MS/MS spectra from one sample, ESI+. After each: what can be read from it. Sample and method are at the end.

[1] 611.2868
**top (> 60 %)** 611.2863 [precursor]
**high (25–60 %)** 567.2971 [C34H39N4O4+ (CO2 lost)]	465.2284 [C28H33O6+ (C7H6N4 lost)]	538.2570	421.2380 [C27H33O4+ (C8H6N4O2 lost)]
**mid (5–25 %)** 479.2448	451.2123 [C27H31O6+ (C8H8N4 lost)]	565.2822 [C34H37N4O4+ (CH2O2 lost)]	494.2681	551.2624	537.2488	523.2318	466.2359 [C26H32N3O5+ (C9H7NO lost)]	407.2237
**low (≤ 5 %)** 493.2631	221.1709	435.2529	67.9193	434.2484 [C31H32NO+ (C4H7N3O5 lost)]	63.0315	478.2335
-> Ion C35H39N4O6+, likely [M+H]+ of C35H38N4O6; structure open. Likely class: Tetrapyrroles and derivatives. Confidence 0.97. RT = 702 s.
Ranked candidates for C35H38N4O6 [M+H]+: CCC1=C(C)C2=NC1=CC1=NC(=C(CC(=O)OC)C3=NC(=CC4=NC(=C2)C(CC)=C4C)C(C)C3CCC(=O)O)C(C(=O)O)=C1C (in silico) 0.06; CCC1c2cc3[nH]c4c(c3C)C(=O)C(C(=O)O)c4c3nc(cc4[nH]c(cc(n2)C1C)c(C(C)=O)c4C)C(C)C3CCC(=O)OC 0.06; none of these 0.88

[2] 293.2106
**top (> 60 %)** 293.2094 [precursor]	229.1954 [C17H25+ (CH2O2 + H2O lost)]	81.0705 [C6H9+]	145.1013 [C11H13+ (C7H16O3 lost)]	93.0704 [C7H9+]	131.0857 [C10H11+ (C8H18O3 lost)]	101.0603 [C5H9O2+ (C13H20O lost)]
**high (25–60 %)** 67.0549 [C5H7+]	159.1169 [C12H15+ (C6H14O3 lost)]	111.0445 [C6H7O2+ (C12H22O lost)]	79.0548 [C6H7+]	95.0860 [C7H11+ (C11H18O3 lost)]	117.0703 [C9H9+ (C9H20O3 lost)]	191.1427	71.0863 [C5H11+]	105.0703 [C8H9+ (C10H20O3 lost)]	91.0548 [C7H7+]	149.1326 [C11H17+ (C7H12O3 lost)]	55.0549 [C4H7+]	69.0704 [C5H9+]	257.1893	217.0090
-> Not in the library, but it fragments like FA 20:4;O offset by -28.0313 = -C2H4. (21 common, 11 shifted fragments) That gives C18H28O3 ([M+H]+). The link is tentative. RT = 703 s

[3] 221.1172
**top (> 60 %)** 179.1067 [C11H15O2+ (C2H2O lost)]	165.0547 [C9H9O3+ (C4H8 lost)]	221.1171 [precursor]	161.0961 [C11H13O+ (C2H4O2 lost)]
**high (25–60 %)** 57.0706 [C4H9+ (C9H8O3 lost)]	91.0580
**mid (5–25 %)** 137.0599 [C8H9O2+ (C5H8O lost)]	73.0474	175.1118 [C12H15O+ (CH2O2 lost)]	71.0497 [C4H7O+ (C9H10O2 lost)]	203.1067 [C13H15O2+ (H2O lost)]	133.1010 [C10H13+ (C3H4O3 lost)]	193.1224 [C12H17O2+ (CO lost)]
**low (≤ 5 %)** 55.0185 [C3H3O+ (C10H14O2 lost)]	95.0859 [C7H11+ (C6H6O3 lost)]	81.0702	109.1010	121.0646	107.0861	151.0751	147.1167	161.1313
-> Composition C13H17O3+; not identified further. Confidence 1.00. RT = 704 s

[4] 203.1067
**top (> 60 %)** 161.0963 [C11H13O+ (C2H2O lost)]
**high (25–60 %)** 203.1072 [precursor]
**mid (5–25 %)** 175.1117 [C12H15O+ (CO lost)]	133.1014 [C10H13+ (C3H2O2 lost)]	119.0860 [C9H11+ (C4H4O2 lost)]	147.1170 [C11H15+ (C2O2 lost)]	105.0702 [C8H9+ (C5H6O2 lost)]	185.1324	81.0705 [C6H9+ (C7H6O2 lost)]	147.0803 [C10H11O+ (C3H4O lost)]	95.0860 [C7H11+ (C6H4O2 lost)]
**low (≤ 5 %)** 55.0187 [C3H3O+ (C10H12O lost)]	107.0854 [C8H11+ (C5H4O2 lost)]	121.1019	160.0880	133.0647	157.1018	69.0707	170.1093	143.0864	121.0642	91.0547
-> Composition C13H15O2+; not identified further. Confidence 1.00. RT = 706 s

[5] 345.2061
**top (> 60 %)** 127.0392 [C6H7O3+]
**high (25–60 %)** 345.2050 [precursor]	271.1691 [C18H23O2+ (C3H6O2 lost)]
**mid (5–25 %)** 313.1797	243.1015 [C15H15O3+ (C6H14O lost)]	99.0446 [C5H7O2+]
**low (≤ 5 %)** 161.1322 [C12H17+ (C9H12O4 lost)]	177.0543 [C10H9O3+ (C11H20O lost)]	203.1423	123.0444	218.1664	69.0704	327.1949	257.1159	295.1691	149.0599	135.1169	121.1012	69.0338	55.0551	163.1118	203.1067
-> Composition C21H29O4+; not identified further. Confidence 0.99. RT = 707 s

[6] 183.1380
**top (> 60 %)** 183.1381 [precursor]	71.0134 [C3H3O2+ (C8H16 lost)]
**high (25–60 %)** 113.0598 [C6H9O2+ (C5H10 lost)]	57.0706 [C4H9+ (C7H10O2 lost)]
**mid (5–25 %)** 55.0550 [C4H7+ (C7H12O2 lost)]	81.0703 [C6H9+ (C5H10O2 lost)]	99.0444 [C5H7O2+ (C6H12 lost)]	95.0860 [C7H11+ (C4H8O2 lost)]	69.0704 [C5H9+ (C6H10O2 lost)]	68.9976 [C3HO2+ (C8H18 lost)]	67.0548 [C5H7+ (C6H12O2 lost)]	127.0754 [C7H11O2+ (C4H8 lost)]	81.0340 [C5H5O+ (C6H14O lost)]	71.0861 [C5H11+ (C6H8O2 lost)]	71.0496 [C4H7O+ (C7H12O lost)]	79.0549 [C6H7+ (C5H12O2 lost)]
**low (≤ 5 %)** 83.0494 [C5H7O+ (C6H12O lost)]	105.0338	95.0494 [C6H7O+ (C5H12O lost)]	97.1015 [C7H13+ (C4H6O2 lost)]	93.0704 [C7H9+ (C4H10O2 lost)]	114.9488
-> Ion C11H19O2+, likely [M+H]+ of C11H18O2; structure open. Confidence 0.96. RT = 717 s.
Ranked candidates for C11H18O2 [M+H]+: 2-hexyl-2,3-dihydropyran-4-one, CCCCCCC1CC(=O)C=CO1 0.18; 4-hexyl-3-hydroxycyclopent-2-en-1-one, CCCCCCC1CC(=O)C=C1O 0.04; 3-methyl-2-pentyl-2,3-dihydropyran-4-one, CCCCCC1OC=CC(=O)C1C 0.04; 2-methyl-2-pentyl-3H-pyran-4-one, CCCCCC1(C)CC(=O)C=CO1 0.04; none of these 0.70

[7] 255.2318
**top (> 60 %)** 83.0861 [C6H11+ (C10H20O2 lost)]	69.0705 [C5H9+ (C11H22O2 lost)]	57.0706 [C4H9+ (C12H22O2 lost)]	81.0704 [C6H9+ (C10H22O2 lost)]
**high (25–60 %)** 97.1016 [C7H13+ (C9H18O2 lost)]	71.0862 [C5H11+ (C11H20O2 lost)]	95.0860 [C7H11+ (C9H20O2 lost)]	55.0550 [C4H7+]	107.0859 [C8H11+ (C8H20O2 lost)]	135.1169 [C10H15+ (C6H16O2 lost)]	121.1014 [C9H13+ (C7H18O2 lost)]	93.0705 [C7H9+ (C9H22O2 lost)]	219.2104	149.1323	109.1018 [C8H13+ (C8H18O2 lost)]	85.1017 [C6H13+ (C10H18O2 lost)]	97.0653 [C6H9O+ (C10H22O lost)]	163.1474
**mid (5–25 %)** 67.0549 [C5H7+ (C11H24O2 lost)]	111.0807 [C7H11O+ (C9H20O lost)]	125.0968 [C8H13O+ (C8H18O lost)]	123.1166 [C9H15+ (C7H16O2 lost)]
-> Composition C16H31O2+; not identified further. Likely class: Fatty Acyls. Confidence 1.00. RT = 719 s

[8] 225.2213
**top (> 60 %)** 225.2211 [precursor]	71.0498 [C4H7O+ (C11H22 lost)]	95.0860 [C7H11+ (C8H18O lost)]
**high (25–60 %)** 57.0706 [C4H9+ (C11H20O lost)]	81.0704 [C6H9+ (C9H20O lost)]	71.0861 [C5H11+ (C10H18O lost)]	109.1015 [C8H13+ (C7H16O lost)]	67.0549 [C5H7+ (C10H22O lost)]	69.0704 [C5H9+ (C10H20O lost)]
**mid (5–25 %)** 83.0861 [C6H11+ (C9H18O lost)]	85.1016 [C6H13+ (C9H16O lost)]	55.0550 [C4H7+ (C11H22O lost)]	97.1016 [C7H13+ (C8H16O lost)]	123.1170 [C9H15+ (C6H14O lost)]
**low (≤ 5 %)** 85.0654 [C5H9O+ (C10H20 lost)]	105.0334	81.0340	137.1329 [C10H17+ (C5H12O lost)]	79.0548	111.1169	165.1639	207.2090
-> Composition C15H29O+; not identified further. Confidence 1.00. RT = 719 s.
Ranked candidates: pentadec-2-en-4-one, CC=CC(=O)CCCCCCCCCCC as [M+H]+ 0.08; 2-hydroxypentadecan-4-one, CCCCCCCCCCCC(=O)CC(C)O as [M+H-H2O]+ 0.04; 1-hydroxypentadecan-4-one, CCCCCCCCCCCC(=O)CCCO as [M+H-H2O]+ 0.03; pentadec-3-en-2-one, CCCCCCCCCCCC=CC(C)=O as [M+H]+ 0.03; none of these 0.82

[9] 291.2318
**top (> 60 %)** 93.0704 [C7H9+ (C12H22O2 lost)]	121.1014 [C9H13+ (C10H18O2 lost)]	81.0705 [C6H9+]	107.0859 [C8H11+ (C11H20O2 lost)]
**high (25–60 %)** 133.1014 [C10H13+ (C9H18O2 lost)]	147.1169 [C11H15+ (C8H16O2 lost)]	79.0548 [C6H7+]	119.0857 [C9H11+ (C10H20O2 lost)]	135.1171 [C10H15+ (C9H16O2 lost)]	291.2318 [precursor]	95.0859 [C7H11+ (C12H20O2 lost)]	67.0549 [C5H7+]	217.1950 [C16H25+ (C3H6O2 lost)]	105.0704 [C8H9+ (C11H22O2 lost)]	69.0705 [C5H9+]	91.0548 [C7H7+]	161.1325 [C12H17+ (C7H14O2 lost)]	175.1483 [C13H19+ (C6H12O2 lost)]	163.1481 [C12H19+ (C7H12O2 lost)]	149.1326 [C11H17+ (C8H14O2 lost)]	55.0549 [C4H7+]	259.2059 [C18H27O+ (CH4O lost)]
-> Composition C19H31O2+; not identified further. Confidence 1.00. RT = 722 s

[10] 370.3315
**top (> 60 %)** 74.0970 [C4H12N+]
**mid (5–25 %)** 220.1053	57.0704 [C4H9+]	322.2808	311.8282	91.0574
-> Composition C22H44NO3+; not identified further. Confidence 1.00. RT = 727 s

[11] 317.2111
**top (> 60 %)** 151.0754 [C9H11O2+ (C11H18O lost)]
**high (25–60 %)** 123.0807 [C8H11O+ (C12H18O2 lost)]	151.1118 [C10H15O+ (C10H14O2 lost)]
**mid (5–25 %)** 81.0704 [C6H9+]	123.1169 [C9H15+ (C11H14O3 lost)]	317.2091 [precursor]
**low (≤ 5 %)** 62.9824	133.0647	95.0858	109.1015	299.1650	299.2006	119.0855
-> Composition C20H29O3+; not identified further. Confidence 0.98. RT = 730 s

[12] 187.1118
**top (> 60 %)** 187.1116 [precursor]
**high (25–60 %)** 117.0701 [C9H9+ (C4H6O lost)]	145.1010 [C11H13+ (C2H2O lost)]
**mid (5–25 %)** 159.1164 [C12H15+ (CO lost)]	145.0648 [C10H9O+ (C3H6 lost)]	88.0223	172.0884 [C12H12O+•]	83.0862 [C6H11+ (C7H4O lost)]
**low (≤ 5 %)** 113.9636	72.9377	69.9639	116.9263	131.9753	78.0177
-> Composition C13H15O+; not identified further. Confidence 0.99. RT = 730 s

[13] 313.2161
**top (> 60 %)** 57.0706 [C4H9+]	267.2110 [C20H27+ (CH2O2 lost)]	147.1169 [C11H15+ (C10H14O2 lost)]	211.1482 [C16H19+ (C5H10O2 lost)]	225.1640 [C17H21+ (C4H8O2 lost)]	169.1015 [C13H13+ (C8H16O2 lost)]	71.0861 [C5H11+]
**high (25–60 %)** 95.0859 [C7H11+]	69.0705 [C5H9+]	85.1016 [C6H13+]	171.1167 [C13H15+ (C8H14O2 lost)]	57.0342 [C3H5O+]	81.0705 [C6H9+]	216.8116	197.1328 [C15H17+ (C6H12O2 lost)]	115.0753 [C6H11O2+ (C15H18 lost)]	173.1325 [C13H17+ (C8H12O2 lost)]	109.1015 [C8H13+]
**mid (5–25 %)** 83.0861 [C6H11+]	157.1011 [C12H13+ (C9H16O2 lost)]	183.1169 [C14H15+ (C7H14O2 lost)]	313.2157 [precursor]
-> Composition C21H29O2+; not identified further. Likely class: Prenol lipids. Confidence 1.00. RT = 730 s

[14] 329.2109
**top (> 60 %)** 187.1117 [C13H15O+ (C8H14O2 lost)]
**mid (5–25 %)** 213.1273 [C15H17O+ (C6H12O2 lost)]	269.1898	227.1433 [C16H19O+ (C5H10O2 lost)]	199.1115 [C14H15O+ (C7H14O2 lost)]	171.0803 [C12H11O+ (C9H18O2 lost)]	329.2100 [precursor]
**low (≤ 5 %)** 69.0702	157.0650	81.0705	121.1015	209.1321	83.0857
-> Ion C21H29O3+, likely [M+H]+ of C21H28O3; structure open. Confidence 0.98. RT = 733 s.
Ranked candidates for C21H28O3 [M+H]+: methyl 7-oxodehydroabietate, COC(=O)C1(C)CCCC2(C)c3ccc(C(C)C)cc3C(=O)CC12 0.49; COC(=O)C1(C)CCCC2(C)c3cc(O)c(C(C)C)cc3C=CC12 0.14; C=C(C)c1cc(O)cc2c1CCC1C(C)(C(=O)OC)CCCC21C 0.06; none of these 0.31

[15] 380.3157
**top (> 60 %)** 74.0970 [C4H12N+]
**mid (5–25 %)** 57.0706 [C4H9+]	89.0604	352.3166	300.8666	244.8347
**low (≤ 5 %)** 276.7618
-> Composition C23H42NO3+; not identified further. Confidence 0.96. RT = 734 s

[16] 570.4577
**top (> 60 %)** 89.0601 [C4H9O2+]
**high (25–60 %)** 133.0858 [C6H13O3+]
**mid (5–25 %)** 218.7934	177.1120 [C8H17O4+]	567.4102	150.8640	100.0091
**low (≤ 5 %)** 100.0172
-> Ion C29H64NO9+, likely [M+NH4]+ of C29H60O9; structure open. Likely class: Organooxygen compounds. Confidence 0.92. RT = 737 s.
Ranked candidates for C29H60O9 [M+NH4]+: CCCCCCCCCCCC(C)OCCOCCOCCOCCOCCOCCOCCOCCO 0.26; CCCCCCCCCCCCCOCCOCCOCCOCCOCCOCCOCCOCCO 0.14; CCCCCCCCCCC(CC)OCCOCCOCCOCCOCCOCCOCCOCCO (in silico) 0.04; CCCCCCC(CCCCCC)OCCOCCOCCOCCOCCOCCOCCOCCO (in silico) 0.03; none of these 0.53

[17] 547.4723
**top (> 60 %)** 81.0704 [C6H9+]	69.0705 [C5H9+]	95.0861 [C7H11+]	67.0549 [C5H7+]
**high (25–60 %)** 83.0860 [C6H11+]	97.1016 [C7H13+]	121.1015 [C9H13+]	55.0549 [C4H7+]	135.1170 [C10H15+]	547.4733 [precursor]	93.0702 [C7H9+]	109.1015 [C8H13+]	107.0860 [C8H11+]
**mid (5–25 %)** 79.0547 [C6H7+]	57.0706 [C4H9+]	123.1171 [C9H15+]	137.1323 [C10H17+]	149.1325 [C11H17+]	111.1171 [C8H15+]	237.2216 [C16H29O+]	111.0808 [C7H11O+]	71.0860 [C5H11+]
-> Composition C35H63O4+; not identified further. Likely class: Glycerolipids. Confidence 0.99. RT = 751 s

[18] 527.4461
**top (> 60 %)** 95.0860 [C7H11+]	109.1015 [C8H13+]	163.1483 [C12H19+]
**high (25–60 %)** 81.0704 [C6H9+]	121.1014 [C9H13+]	149.1324 [C11H17+]	135.1169 [C10H15+]	107.0860 [C8H11+]	119.0857 [C9H11+]	191.1798 [C14H23+]	175.1483 [C13H19+]	147.1170 [C11H15+]	161.1329 [C12H17+]	177.1639 [C13H21+]	93.0704 [C7H9+]	123.1171 [C9H15+]	133.1013 [C10H13+]	217.1946
**mid (5–25 %)** 189.1639 [C14H21+]	159.1164 [C12H15+]	69.0705 [C5H9+]	203.1795 [C15H23+]
-> Ion formula probably C35H59O3+. Confidence 0.59. RT = 809 s.
Ranked candidates: CC(CCC1OCC(O)C1O)C1CCC2(C)C1CCC1(C)C2C=CC2C3(C)CCCC(C)(C)C3CCC21C as [M+H]+ 0.23; 31-hydroxy-32,35-anhydrobacteriohopanetetrol, CC(CC(O)C1OCC(O)C1O)C1CCC2(C)C1CCC1(C)C2CCC2C3(C)CCCC(C)(C)C3CCC21C as [M+H-H2O]+ 0.04; none of these 0.73

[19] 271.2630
**top (> 60 %)** 57.0706 [C4H9+]	271.2629 [precursor]
**high (25–60 %)** 71.0861 [C5H11+]	103.0757 [C5H11O2+ (C12H24 lost)]	69.0705 [C5H9+]	117.0913 [C6H13O2+ (C11H22 lost)]	83.0861 [C6H11+ (C11H24O2 lost)]
**mid (5–25 %)** 85.1017 [C6H13+ (C11H22O2 lost)]	97.1016 [C7H13+ (C10H22O2 lost)]	55.0549 [C4H7+]	95.0861 [C7H11+ (C10H24O2 lost)]	81.0703 [C6H9+ (C11H26O2 lost)]	73.0652 [C4H9O+ (C13H26O lost)]	97.0651 [C6H9O+ (C11H26O lost)]	59.0498 [C3H7O+]	111.0803 [C7H11O+ (C10H24O lost)]	93.0702 [C7H9+ (C10H26O2 lost)]	71.0495 [C4H7O+]	131.1060	89.0600	121.1012 [C9H13+ (C8H22O2 lost)]	125.0957 [C8H13O+ (C9H22O lost)]
-> Ion C17H35O2+, likely [M+H]+ of C17H34O2; structure open. Likely class: Fatty Acyls. Confidence 0.99. RT = 839 s.
Ranked candidates for C17H34O2 [M+H]+: Methyl hexadecanoate, CCCCCCCCCCCCCCCC(=O)OC 0.38; none of these 0.62

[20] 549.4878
**top (> 60 %)** 57.0706 [C4H9+]	81.0704 [C6H9+]	95.0860 [C7H11+]	71.0861 [C5H11+]	69.0705 [C5H9+]	83.0860 [C6H11+]
**high (25–60 %)** 67.0549 [C5H7+]	85.1016 [C6H13+]	97.1015 [C7H13+]	109.1016 [C8H13+]	549.4888 [precursor]	55.0549 [C4H7+]	121.1014 [C9H13+]	135.1172 [C10H15+]
**mid (5–25 %)** 123.1170 [C9H15+]	93.0704 [C7H9+]	137.1322 [C10H17+]	107.0859 [C8H11+]	79.0547 [C6H7+]	149.1322 [C11H17+]	111.1170 [C8H15+]	237.2203
-> Ion C35H65O4+, likely [M+H-H2O]+ of C35H66O5; structure open. Confidence 0.97. RT = 872 s

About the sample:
Sample origin: Synechococcus sp. PCC 7502
MS platform: Q Exactive HF
Study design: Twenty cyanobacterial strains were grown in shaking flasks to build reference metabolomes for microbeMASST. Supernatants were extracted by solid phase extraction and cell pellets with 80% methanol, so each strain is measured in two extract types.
Preparation in this study: Shaking flask cultures centrifuged; supernatant extracted by SPE, cell pellet extracted with 80% methanol; Q Exactive HF non-targeted LC-MS/MS.
Sample metadata: material: culture supernatant; setting: shaking flask culture; extract: solid phase extraction
Study: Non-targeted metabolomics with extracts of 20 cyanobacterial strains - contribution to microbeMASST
Tags: Cyanobacteria, Non-targeted metabolomics
Accession: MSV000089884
